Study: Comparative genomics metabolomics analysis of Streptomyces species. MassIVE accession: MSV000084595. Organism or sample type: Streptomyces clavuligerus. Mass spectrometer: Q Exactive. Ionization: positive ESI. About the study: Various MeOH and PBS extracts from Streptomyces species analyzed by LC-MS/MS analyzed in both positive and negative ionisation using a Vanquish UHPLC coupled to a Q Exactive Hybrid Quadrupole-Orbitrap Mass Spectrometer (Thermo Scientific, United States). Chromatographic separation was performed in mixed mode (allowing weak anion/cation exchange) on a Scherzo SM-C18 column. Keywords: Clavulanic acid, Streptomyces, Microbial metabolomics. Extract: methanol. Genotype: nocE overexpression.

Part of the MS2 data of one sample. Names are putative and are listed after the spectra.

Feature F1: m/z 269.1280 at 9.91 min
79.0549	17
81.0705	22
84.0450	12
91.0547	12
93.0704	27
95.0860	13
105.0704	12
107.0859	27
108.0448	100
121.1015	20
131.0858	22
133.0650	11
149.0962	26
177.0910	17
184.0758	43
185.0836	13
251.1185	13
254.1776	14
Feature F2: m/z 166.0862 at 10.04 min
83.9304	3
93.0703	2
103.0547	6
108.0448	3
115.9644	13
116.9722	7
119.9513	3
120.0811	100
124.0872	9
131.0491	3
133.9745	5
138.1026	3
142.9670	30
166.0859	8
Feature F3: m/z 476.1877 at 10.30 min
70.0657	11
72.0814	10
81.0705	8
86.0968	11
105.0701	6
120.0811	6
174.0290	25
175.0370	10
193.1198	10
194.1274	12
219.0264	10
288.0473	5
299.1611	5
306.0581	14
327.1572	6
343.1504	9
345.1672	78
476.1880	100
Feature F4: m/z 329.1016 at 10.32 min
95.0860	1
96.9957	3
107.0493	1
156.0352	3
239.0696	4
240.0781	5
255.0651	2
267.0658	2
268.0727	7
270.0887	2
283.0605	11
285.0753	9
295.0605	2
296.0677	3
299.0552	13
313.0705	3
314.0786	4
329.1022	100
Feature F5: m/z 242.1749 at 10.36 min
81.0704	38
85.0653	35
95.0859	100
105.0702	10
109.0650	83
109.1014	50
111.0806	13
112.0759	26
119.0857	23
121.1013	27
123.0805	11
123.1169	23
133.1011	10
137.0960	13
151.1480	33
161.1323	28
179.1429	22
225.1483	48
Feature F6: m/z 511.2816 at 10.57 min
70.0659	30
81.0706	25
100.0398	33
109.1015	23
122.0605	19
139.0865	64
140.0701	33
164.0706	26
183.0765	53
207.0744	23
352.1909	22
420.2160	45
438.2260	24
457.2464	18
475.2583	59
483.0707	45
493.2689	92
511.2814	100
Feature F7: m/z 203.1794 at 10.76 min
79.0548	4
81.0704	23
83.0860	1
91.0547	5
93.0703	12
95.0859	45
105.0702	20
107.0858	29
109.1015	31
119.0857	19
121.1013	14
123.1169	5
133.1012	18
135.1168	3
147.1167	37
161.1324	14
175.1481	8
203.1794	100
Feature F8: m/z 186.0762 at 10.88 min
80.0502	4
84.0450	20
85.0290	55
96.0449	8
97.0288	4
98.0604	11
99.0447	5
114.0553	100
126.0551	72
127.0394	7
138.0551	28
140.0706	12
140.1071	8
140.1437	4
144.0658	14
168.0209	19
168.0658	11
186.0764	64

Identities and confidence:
F1 (269.1280): Ion C16H17N2O2+; neutral C16H16N2O2, RDBE 10; structure open.
Assigned peaks: 251.1185: C16H15N2O+ loss of H2O; 185.0836: C12H11NO+•; 184.0758: C12H10NO+ loss of C4H7NO; 177.0910: C11H13O2+ loss of C5H4N2; 149.0962: C10H13O+; 133.0650: C9H9O+; 131.0858: C10H11+; 121.1015: C9H13+; 108.0448: C6H6NO+; 107.0859: C8H11+; 105.0704: C8H9+; 95.0860: C7H11+; 93.0704: C7H9+; 91.0547: C7H7+; 84.0450: C4H6NO+; 81.0705: C6H9+; 79.0549: C6H7+
F2 (166.0862): Likely formula C9H11NO2 ([M+H]+, ion C9H12NO2+). Likely class: Carboxylic acids and derivatives.
Ranked candidates for C9H11NO2 [M+H]+: 44% Phenylalanine, NC(Cc1ccccc1)C(=O)O; 56% not listed
Assigned peaks: 166.0859: C9H12NO2+ precursor; 120.0811: C8H10N+ loss of CH2O2; 103.0547: C8H7+ loss of CH5NO2
F3 (476.1877): Likely formula C22H31NO9 ([M+Na]+, ion C22H31NNaO9+).
Assigned peaks: 476.1880: C22H31NNaO9+ precursor; 345.1672: C18H26NaO5+; 327.1572: C18H24NaO4+; 306.0581: C12H13NNaO7+; 219.0264: C9H8NaO5+; 193.1198: C10H18NaO2+; 175.0370: C8H8NaO3+; 174.0290: C8H7NaO3+•; 120.0811: C8H10N+; 105.0701: C8H9+; 86.0968: C5H12N+; 81.0705: C6H9+; 72.0814: C4H10N+; 70.0657: C4H8N+
F4 (329.1016): Likely formula C18H16O6 ([M+H]+, ion C18H17O6+).
Assigned peaks: 329.1022: C18H17O6+ precursor; 314.0786: C17H14O6+•; 313.0705: C17H13O6+ loss of CH4; 299.0552: C16H11O6+ loss of C2H6; 296.0677: C17H12O5+•; 295.0605: C17H11O5+ loss of CH6O; 285.0753: C16H13O5+ loss of C2H4O; 283.0605: C16H11O5+ loss of C2H6O; 270.0887: C16H14O4+•; 268.0727: C16H12O4+•; 267.0658: C16H11O4+ loss of C2H6O2; 255.0651: C15H11O4+ loss of C3H6O2; 240.0781: C15H12O3+•; 107.0493: C7H7O+; 95.0860: C7H11+
F5 (242.1749): Ion formula C13H24NO3+; adduct and structure open.
Assigned peaks: 225.1483: C13H21O3+ loss of NH3; 179.1429: C12H19O+ loss of CH5NO2; 161.1323: C12H17+ loss of CH7NO3; 151.1480: C11H19+ loss of C2H5NO3; 137.0960: C9H13O+; 133.1011: C10H13+; 123.1169: C9H15+; 123.0805: C8H11O+; 121.1013: C9H13+; 119.0857: C9H11+; 111.0806: C7H11O+; 109.1014: C8H13+; 109.0650: C7H9O+; 105.0702: C8H9+; 95.0859: C7H11+; 85.0653: C5H9O+; 81.0704: C6H9+
F6 (511.2816): Likely formula C29H38N2O6 ([M+H]+, ion C29H39N2O6+).
Assigned peaks: 511.2814: C29H39N2O6+ precursor; 493.2689: C29H37N2O5+ loss of H2O; 457.2464: C26H35NO6+•; 352.1909: C22H26NO3+; 183.0765: C8H11N2O3+; 164.0706: C9H10NO2+; 140.0701: C7H10NO2+; 139.0865: C7H11N2O+; 122.0605: C7H8NO+; 109.1015: C8H13+; 100.0398: C4H6NO2+; 81.0706: C6H9+; 70.0659: C4H8N+
F7 (203.1794): Ion formula C15H23+; adduct and structure open.
Assigned peaks: 203.1794: C15H23+ precursor; 175.1481: C13H19+ loss of C2H4; 161.1324: C12H17+ loss of C3H6; 147.1167: C11H15+ loss of C4H8; 135.1168: C10H15+ loss of C5H8; 133.1012: C10H13+ loss of C5H10; 123.1169: C9H15+ loss of C6H8; 121.1013: C9H13+ loss of C6H10; 119.0857: C9H11+ loss of C6H12; 109.1015: C8H13+ loss of C7H10; 107.0858: C8H11+ loss of C7H12; 105.0702: C8H9+ loss of C7H14; 95.0859: C7H11+; 93.0703: C7H9+; 91.0547: C7H7+; 81.0704: C6H9+; 79.0548: C6H7+
F8 (186.0762): Ion formula C8H12NO4+; adduct and structure open.
Assigned peaks: 186.0764: C8H12NO4+ precursor; 168.0658: C8H10NO3+ loss of H2O; 144.0658: C6H10NO3+ loss of C2H2O; 140.0706: C7H10NO2+ loss of CH2O2; 138.0551: C7H8NO2+ loss of CH4O2; 127.0394: C6H7O3+ loss of C2H5NO; 126.0551: C6H8NO2+ loss of C2H4O2; 114.0553: C5H8NO2+ loss of C3H4O2; 99.0447: C5H7O2+ loss of C3H5NO2; 98.0604: C5H8NO+ loss of C3H4O3; 96.0449: C5H6NO+ loss of C3H6O3; 85.0290: C4H5O2+; 84.0450: C4H6NO+
